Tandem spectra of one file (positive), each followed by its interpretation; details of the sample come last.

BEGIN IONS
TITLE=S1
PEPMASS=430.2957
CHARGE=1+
69.070 7 C5H9+
81.070 5 C6H9+
83.086 4 C6H11+
95.086 7 C7H11+
105.070 7 C8H9+
107.086 5 C8H11+
109.102 8 C8H13+
119.086 4
120.081 100 C8H10N+
121.085 8
121.102 4 C9H13+
156.102 19 C8H14NO2+
157.101 4
159.117 4
164.084 4
165.092 19 C10H13O2+
166.087 84 C9H12NO2+
167.071 4 C9H11O3+
167.090 8
168.102 25 C9H14NO2+
175.149 8 C13H19+
182.118 4
200.093 38 C9H14NO4+
201.096 3
210.150 6 C12H20NO2+
227.180 6 C17H23+
231.211 5 C17H27+
239.180 4
245.190 5 C17H25O+
302.212 5 C19H28NO2+
340.228 5 C22H30NO2+ loss of C4H10O2
358.238 8 C22H32NO3+ loss of C4H8O
394.275 9 C26H36NO2+ loss of 2 H2O
412.285 21 C26H38NO3+ loss of H2O
413.289 7
430.296 5 precursor
END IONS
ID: Composition C26H40NO4+; not identified further. Retention 5.7 min.

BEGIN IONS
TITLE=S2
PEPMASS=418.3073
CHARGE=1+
67.055 8 C5H7+
69.070 5 C5H9+
79.055 5 C6H7+
81.070 10 C6H9+
86.097 100 C5H12N+
87.100 5
91.054 8 C7H7+
93.070 8 C7H9+
95.086 9 C7H11+
105.070 8 C8H9+
107.086 5 C8H11+
109.102 5 C8H13+
119.086 11 C9H11+
121.102 8 C9H13+
131.086 6 C10H11+
132.102 60 C6H14NO2+
133.102 9 C10H13+
135.117 5 C10H15+
145.102 5 C11H13+
147.117 5 C11H15+
149.097 4
157.101 4
161.133 4
164.084 9
165.091 24 C10H13O2+
166.094 4
171.117 5 C13H15+
175.149 4
185.133 5 C14H17+
189.164 4 C14H21+
203.180 11 C15H23+
245.227 4
269.227 9 C20H29+
287.237 11 C20H31O+
400.297 4
418.309 12 precursor
END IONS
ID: Ion C24H40N3O3+; neutral C24H39N3O3, RDBE 7; structure open. Retention 5.6 min.

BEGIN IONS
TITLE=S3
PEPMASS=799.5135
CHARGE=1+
309.258 2
355.264 4
373.275 5 C24H37O3+
391.285 4
392.288 2
411.251 100 C24H36NaO4+
412.255 20
413.267 18 C24H38NaO4+
END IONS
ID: Composition C48H72NaO8+; not identified further. Class: Steroids and steroid derivatives. Retention 4.8 min.

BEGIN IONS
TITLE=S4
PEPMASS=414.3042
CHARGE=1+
56.050 17 C3H6N+
60.081 3
61.011 4 C2H5S+
67.055 2 C5H7+
69.070 3 C5H9+
81.070 4 C6H9+
83.086 3 C6H11+
85.029 23 C4H5O2+
93.070 2 C7H9+
95.086 5 C7H11+
97.101 2 C7H13+
102.055 3 C4H8NO2+
104.053 61 C4H10NS+
105.056 3
109.102 3 C8H13+
119.086 2
121.102 2 C9H13+
133.032 31 C5H9O2S+
135.117 2 C10H15+
149.096 3
150.059 100 C5H12NO2S+
151.062 5
152.054 3
189.128 2
366.301 11 C22H40NO3+ loss of CH4S
367.304 3
END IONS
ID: Lipid FA 18:1 amide of methionine (C23H43NO3S, [M+H]+), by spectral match. Class: N-acyl amide. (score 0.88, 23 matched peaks). Retention 5.7 min.

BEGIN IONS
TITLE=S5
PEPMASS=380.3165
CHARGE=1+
55.055 6 C4H7+
57.070 4 C4H9+
67.055 7 C5H7+
69.070 4 C5H9+
71.086 4
72.081 100 C4H10N+
73.085 4
79.055 2
81.070 10 C6H9+
83.086 4
89.060 3
93.070 3
95.086 11 C7H11+
97.101 3
100.076 8 C5H10NO+
107.086 3
109.102 7 C8H13+
118.087 84 C5H12NO2+
119.086 2
119.090 5
121.102 4 C9H13+
123.117 4
125.108 3
126.092 13 C7H12NO+
133.102 2
135.117 3
143.118 4
147.117 2
161.133 2
245.227 3
297.149 5
334.311 5 C22H40NO+ loss of CH2O2
339.160 5
380.317 3 precursor
END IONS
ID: Ion C23H42NO3+, likely [M+H]+ of C23H41NO3; structure open. Class: Carboxylic acids and derivatives. Retention 5.6 min.

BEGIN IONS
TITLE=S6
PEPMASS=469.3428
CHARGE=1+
130.066 6 C9H8N+
132.081 4
144.081 3
146.061 17 C9H8NO+
159.092 41 C10H11N2+
160.095 4
170.060 2
187.087 3
188.071 100 C11H10NO2+
189.075 13
205.098 35 C11H13N2O2+
206.101 4
423.338 3
END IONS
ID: Ion C29H45N2O3+, likely [M+H]+ of C29H44N2O3; structure open. Class: Carboxylic acids and derivatives. Retention 5.7 min.

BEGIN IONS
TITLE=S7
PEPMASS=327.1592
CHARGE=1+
67.055 8 C5H7+
69.070 8 C5H9+
81.070 20 C6H9+
93.070 9 C7H9+
95.086 12 C7H11+
107.086 13 C8H11+
109.101 10 C8H13+
119.086 9 C9H11+
121.102 9 C9H13+
133.102 7 C10H13+
135.117 7 C10H15+
147.117 10 C11H15+
159.081 8 C11H11O+
159.117 7 C12H15+
161.133 15 C12H17+
185.097 9 C13H13O+
199.149 7 C15H19+
201.165 13
211.112 7 C15H15O+
215.180 18
227.180 6 C17H23+ loss of C3O4
238.099 8
239.107 25 C16H15O2+ loss of C4H8O2
241.123 7 C16H17O2+ loss of C4H6O2
257.118 12 C16H17O3+ loss of C4H6O
268.121 13
269.190 7
281.154 44 C19H21O2+ loss of CH2O2
282.158 12
283.169 21 C19H23O2+ loss of CO2
293.211 11
298.132 23
299.165 100 C19H23O3+ loss of CO
300.168 18
309.258 30
327.160 47 precursor
END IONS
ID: Composition C20H23O4+; not identified further. Retention 4.7 min.
Candidates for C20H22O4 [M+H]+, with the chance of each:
  triptonolide, CC(C)c1ccc2c(c1O)C(=O)CC1C3=C(CCC21C)C(=O)OC3: 0.28
  CC(C)c1cc2c(cc1O)C1(C)CCCC3(C)C(=O)OC(=C31)C2=O: 0.11
  CC(C)c1ccc2c(c1O)C(=O)CC1C3=C(CCC21C)COC3=O: 0.07
  Triptoquinonide, CC(C)C1=CC(=O)C2=C(CCC3C4=C(CCC23C)C(=O)OC4)C1=O: 0.04
  something else: 0.50

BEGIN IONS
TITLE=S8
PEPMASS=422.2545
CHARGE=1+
57.070 53 C4H9+
67.055 46 C5H7+
69.070 54 C5H9+
71.086 42 C5H11+
79.055 37 C6H7+
80.050 36 C5H6N+
81.070 100 C6H9+
83.086 35 C6H11+
86.097 31 C5H12N+
91.054 28 C7H7+
93.070 55 C7H9+
94.065 28 C6H8N+
95.086 87 C7H11+
105.070 40 C8H9+
106.066 60 C7H8N+
107.086 61 C8H11+
109.102 86 C8H13+
110.060 80 C6H8NO+
119.086 47 C9H11+
121.102 57 C9H13+
123.117 30 C9H15+
127.112 43 C8H15O+
133.102 46 C10H13+
135.117 35 C10H15+
145.102 31 C11H13+
147.117 35 C11H15+
149.024 28 C8H5O3+
149.133 38 C11H17+
159.117 29 C12H15+
165.092 37 C10H13O2+
171.138 94 C10H19O2+
172.142 82
180.139 31 C11H18NO+
199.113 39 C14H15O+
376.249 75 C22H34NO4+ loss of CH2O2
422.255 100 precursor
END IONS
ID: Composition C23H36NO6+; not identified further. Retention 5.6 min.

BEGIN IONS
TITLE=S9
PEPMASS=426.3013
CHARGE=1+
57.070 9 C4H9+
69.070 27 C5H9+
71.086 6 C5H11+
81.070 12 C6H9+
83.086 14 C6H11+
85.029 29 C4H5O2+
95.086 15 C7H11+
97.101 8 C7H13+
107.086 10 C8H11+
109.102 18 C8H13+
119.086 5 C9H11+
121.102 5 C9H13+
123.117 8 C9H15+
149.097 8 C10H13O+
157.102 13 C12H13+
163.112 6 C11H15O+
165.091 100 C10H13O2+
166.095 6
169.026 8
170.118 10 C9H16NO2+
177.092 6 C11H13O2+
182.118 61 C10H16NO2+
183.122 7
191.107 7 C12H15O2+
196.134 5 C11H18NO2+
203.108 6 C13H15O2+
205.123 12 C13H17O2+
214.108 49
215.111 6
224.165 9 C13H22NO2+
227.180 16 C17H23+
231.211 15 C17H27+
239.180 8 C18H23+
245.190 12 C17H25O+
408.291 9 C27H38NO2+ loss of H2O
426.303 15 precursor
END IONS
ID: Composition C27H40NO3+; not identified further. Retention 5.8 min.

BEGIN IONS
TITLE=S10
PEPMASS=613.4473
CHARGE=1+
57.070 3
60.045 2
69.070 4 C5H9+
71.086 3
81.070 5 C6H9+
83.086 4 C6H11+
95.086 5 C7H11+
97.101 4
107.086 2
109.102 3
121.102 2
133.102 2
147.117 2
187.113 100 C13H15O+
188.116 15
199.113 5 C14H15O+
213.128 3
227.143 4 C16H19O+
269.190 10 C19H25O+
270.194 2
281.248 2
315.196 75 C20H27O3+
316.199 17
595.437 2
END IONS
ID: Composition C38H61O6+; not identified further. Retention 5.8 min.

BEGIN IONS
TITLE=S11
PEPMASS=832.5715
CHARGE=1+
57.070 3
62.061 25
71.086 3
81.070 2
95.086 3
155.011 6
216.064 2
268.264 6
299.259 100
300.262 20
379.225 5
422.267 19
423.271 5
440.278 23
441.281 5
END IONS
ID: Unknown. Retention 4.9 min.

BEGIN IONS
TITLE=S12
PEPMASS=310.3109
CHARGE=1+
55.055 6 C4H7+
56.050 9 C3H6N+
57.070 12 C4H9+
60.045 5 C2H6NO+
67.055 7 C5H7+
69.070 10 C5H9+
71.086 7 C5H11+
79.055 4 C6H7+
81.070 10 C6H9+
82.065 3 C5H8N+
83.049 2 C5H7O+
83.086 11 C6H11+
85.101 4 C6H13+
86.060 2 C4H8NO+
93.070 5 C7H9+
95.086 9 C7H11+
97.065 2 C6H9O+
97.101 6 C7H13+
107.086 4 C8H11+
109.102 6 C8H13+
111.081 2 C7H11O+
111.117 3 C8H15+
121.029 2
121.102 4 C9H13+
123.117 3 C9H15+
135.117 4 C10H15+
167.034 2
213.957 4
268.300 3 C18H38N+ loss of C2H2O
270.280 3 C17H36NO+ loss of C3H4
274.093 2
280.300 11 C19H38N+ loss of CH2O
281.304 2
292.300 9 C20H38N+ loss of H2O
293.304 2
310.311 100 precursor
END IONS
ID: Composition C20H40NO+; not identified further. Retention 5.3 min.

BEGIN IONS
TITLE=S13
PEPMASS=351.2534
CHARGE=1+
67.055 45 C5H7+
69.070 16 C5H9+
79.055 19 C6H7+
81.070 45 C6H9+
91.054 11 C7H7+
93.070 31 C7H9+
95.086 56 C7H11+
97.065 34 C6H9O+
101.060 18 C5H9O2+
105.070 20 C8H9+
107.086 14 C8H11+
109.102 15 C8H13+
111.044 14 C6H7O2+
111.081 14 C7H11O+
119.086 22 C9H11+
121.102 16 C9H13+
123.081 16 C8H11O+
125.060 42 C7H9O2+
129.055 15 C6H9O3+
131.086 17 C10H11+
133.102 14 C10H13+
135.081 11 C9H11O+
139.076 100 C8H11O2+
145.102 14 C11H13+
147.081 12 C10H11O+
147.117 11 C11H15+
149.097 18 C10H13O+
151.076 12 C9H11O2+
157.101 11 C12H13+
167.071 54 C9H11O3+
171.117 19 C13H15+
189.164 10 C14H21+
201.164 12 C15H21+
271.206 24 C19H27O+ loss of C2H8O3
273.222 19 C19H29O+ loss of C2H6O3
301.217 24 C20H29O2+ loss of CH6O2
END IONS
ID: Composition C21H35O4+; not identified further. Retention 4.7 min.

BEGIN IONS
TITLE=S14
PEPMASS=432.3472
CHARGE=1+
55.055 2 C4H7+
57.070 5 C4H9+
67.055 2 C5H7+
69.070 5 C5H9+
71.086 3 C5H11+
81.070 6 C6H9+
83.086 5 C6H11+
85.101 3 C6H13+
93.070 4 C7H9+
95.086 6 C7H11+
97.101 3 C7H13+
107.086 2 C8H11+
109.101 5 C8H13+
113.000 4
119.086 6 C9H11+
120.081 100 C8H10N+
121.085 10
121.102 3 C9H13+
126.022 12
131.050 3 C9H7O+
135.117 2 C10H15+
149.060 3 C9H9O2+
151.076 5 C9H11O2+
155.071 7 C8H11O3+
159.117 2 C12H15+
165.091 7 C10H13O2+
166.087 88 C9H12NO2+
167.071 4 C9H11O3+
167.090 8
169.027 11
415.358 32
416.361 6
END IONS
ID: C27H45NO3, [M+H]+, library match (level 2). SMILES CCCCCCCCCCCCCCCCCC(=O)NC(Cc1ccccc1)C(=O)O Chain isomers are possible. Retention 5.9 min.

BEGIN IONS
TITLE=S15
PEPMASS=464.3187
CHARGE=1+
75.027 100 C3H7S+
81.070 9 C6H9+
92.053 28 C3H10NS+
93.070 5 C7H9+
95.086 10 C7H11+
105.070 6 C8H9+
107.086 7 C8H11+
109.102 9 C8H13+
119.086 6 C9H11+
121.102 7 C9H13+
126.022 5 C2H8NO3S+
133.102 5 C10H13+
135.117 6 C10H15+
145.102 34 C11H13+
147.117 9 C11H15+
149.097 31 C10H13O+
149.133 14 C11H17+
150.100 5
159.117 8 C12H15+
161.133 7 C12H17+
175.112 5 C12H15O+
189.128 20 C13H17O+
190.132 6
199.149 9 C15H19+
201.165 9 C15H21+
213.165 9 C16H21+
215.180 8 C16H23+
227.180 5 C17H23+
309.258 48 C23H33+
310.261 12
319.242 6 C24H31+
337.253 13 C24H33O+
355.264 16 C24H35O2+
356.267 5
430.315 5
464.320 71 precursor
END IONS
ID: Ion formula probably C27H46NO3S+. Retention 4.8 min.

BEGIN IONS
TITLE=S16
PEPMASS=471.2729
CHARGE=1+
57.034 3
57.070 15 C4H9+
67.055 4
69.070 6 C5H9+
71.086 12 C5H11+
81.070 10 C6H9+
83.086 6 C6H11+
84.081 3
85.101 8 C6H13+
86.097 2
89.060 3
95.086 12 C7H11+
97.101 4 C7H13+
98.984 7 H4O4P+
104.107 5
107.086 2
109.102 8 C8H13+
111.117 2
123.117 5 C9H15+
155.011 14 C3H8O5P+
173.022 2
187.113 4
299.259 100 C18H35O3+
300.262 22
435.251 4 C21H40O7P+ loss of 2 H2O
471.272 4 precursor
END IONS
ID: [M+H]+ of LPG 15:0, C21H43O9P. Retention 5.0 min.

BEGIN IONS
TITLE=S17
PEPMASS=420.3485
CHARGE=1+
55.055 2
57.070 5 C4H9+
67.055 7 C5H7+
69.070 7 C5H9+
71.086 4 C5H11+
79.055 6 C6H7+
81.070 10 C6H9+
83.086 3
86.097 100 C5H12N+
87.100 5
91.054 5 C7H7+
93.070 8 C7H9+
95.086 10 C7H11+
105.070 4
107.086 7 C8H11+
109.102 6 C8H13+
119.086 4
121.102 11 C9H13+
123.117 3
131.086 6 C10H11+
132.103 64 C6H14NO2+
133.102 4 C10H13+
133.106 4
135.117 6 C10H15+
145.102 6 C11H13+
147.117 3
149.097 2
149.133 3
159.117 3
171.138 14 C10H19O2+
173.133 3
205.196 4 C15H25+
271.243 6 C20H31+
289.253 7 C20H33O+
374.343 2
420.348 3 precursor
END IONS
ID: Ion C26H46NO3+, likely [M+H]+ of C26H45NO3; structure open. Class: Carboxylic acids and derivatives. Retention 5.7 min.

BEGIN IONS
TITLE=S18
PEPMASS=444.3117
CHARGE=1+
69.070 10 C5H9+
81.070 8 C6H9+
83.086 6 C6H11+
95.086 11 C7H11+
105.070 16 C8H9+
107.086 9 C8H11+
109.102 16 C8H13+
119.086 10 C9H11+
121.102 7 C9H13+
123.117 6 C9H15+
157.101 13 C12H13+
159.117 9 C12H15+
165.091 45
170.118 47 C9H16NO2+
175.149 20 C13H19+
177.164 7 C13H21+
182.118 60 C10H16NO2+
196.098 8 C10H14NO3+
196.134 10 C11H18NO2+
205.123 6
212.129 6
214.108 100 C10H16NO4+
215.111 11
224.165 14 C13H22NO2+
227.180 13 C17H23+
231.211 11 C17H27+
239.180 9 C18H23+
245.190 11 C17H25O+
257.190 7 C18H25O+
316.228 10 C20H30NO2+
354.243 11 C23H32NO2+ loss of C4H10O2
372.254 13 C23H34NO3+ loss of C4H8O
408.290 18 C27H38NO2+ loss of 2 H2O
426.301 39 C27H40NO3+ loss of H2O
427.304 12
444.312 8 precursor
END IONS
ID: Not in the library, but it fragments like a known compound (CCC(C)c1c(O)c(C(=O)C2C3C(C)CC(C)CC3C=CC2C2(C)OC2C)c(O)n1C) offset by +14.0157 = +CH2. Likely C27H41NO4, observed as [M+H]+. Reads as one more CH2 (methylated form or homolog). The scaffold is a hypothesis. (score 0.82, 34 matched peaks). Retention 5.8 min.

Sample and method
Species: Mus musculus
Instrument: Q-Exactive
Material: feces
Project: assorted dataset
